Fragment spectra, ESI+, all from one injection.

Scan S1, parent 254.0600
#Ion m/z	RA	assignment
92.0484	9
93.0575	5
94.0640	2
99.0551	6	C4H7N2O+
107.0595	2
108.0443	11	C6H6NO+
110.0601	2	C6H8NO+
146.0707	1
147.0784	5
148.0801	2
156.0115	53	C6H6NO2S+ loss of C4H6N2O
157.0148	4
158.0079	2
160.0883	4
188.0825	7	C10H10N3O+ loss of H2O2S
190.0967	3	C10H12N3O+ loss of O2S
194.0374	1
254.0605	100	C10H12N3O3S+ precursor
Assignment: Likely formula C10H11N3O3S ([M+H]+, ion C10H12N3O3S+). RT 2.7 min.

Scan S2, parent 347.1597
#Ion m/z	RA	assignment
170.0990	6
183.0916	7	C12H11N2+
197.0621	5
198.0881	6
212.0922	12	C10H14NO4+
221.9923	5
226.0779	6
227.1196	7
229.0972	7	C13H13N2O2+
240.0897	8
241.0977	31	C14H13N2O2+
241.2043	5
242.0923	8
255.1124	64	C15H15N2O2+ loss of C3H8O3
256.1164	14
283.1088	49	C16H15N2O3+ loss of C2H8O2
301.1193	100	C16H17N2O4+ loss of C2H6O
302.1268	16	C16H18N2O4+•
Assignment: Likely formula C18H22N2O5 ([M+H]+, ion C18H23N2O5+). RT 3.6 min.

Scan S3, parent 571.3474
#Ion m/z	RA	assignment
80.0535	21
87.0437	20	C4H7O2+
89.0589	80	C4H9O2+
102.0680	30
124.0810	33
133.0862	100	C6H13O3+
146.0944	22
155.1004	23
166.0909	20
168.1074	20
177.1140	57
188.1043	23
221.1402	25
232.1306	20
355.2631	67
356.2664	19
373.2740	54	C24H37O3+
374.2765	14
Assignment: Likely formula C30H50O10 ([M+H]+, ion C30H51O10+). RT 4.2 min.
Candidates for C30H50O10 [M+H]+, with the chance of each: CC(CCC(=O)O)C1CCC2C3C(O)CC4CC(OC5OC(CO)C(O)C(O)C5O)CCC4(C)C3CC(O)C12C (21%); none of these (79%)

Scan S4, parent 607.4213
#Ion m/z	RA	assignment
109.0633	6
137.0971	11	C9H13O+
159.0287	7	C6H7O5+
165.0917	100	C10H13O2+
166.0958	8
232.0576	5
265.0320	5
334.2035	6
337.1094	7
386.1934	6
431.3300	7
431.3860	40
432.3844	10
517.3862	5
579.2725	5
596.5950	5
605.3995	9
605.6146	7
Assignment: Ion formula C35H59O8+; adduct and structure open. RT 6.9 min.

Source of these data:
Organism or sample type: Homo sapiens
Acquired on: impact
Preparation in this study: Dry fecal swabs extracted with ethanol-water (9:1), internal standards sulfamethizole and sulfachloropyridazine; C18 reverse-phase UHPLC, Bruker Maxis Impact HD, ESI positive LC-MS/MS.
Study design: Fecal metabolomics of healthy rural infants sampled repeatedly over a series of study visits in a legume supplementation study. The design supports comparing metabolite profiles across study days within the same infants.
Extract: ethanol-water (9:1)
Method: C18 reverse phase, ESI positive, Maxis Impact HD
Time: day 18
Clinical group: healthy
Material: feces
Study: Malawi Legume Study
Accession: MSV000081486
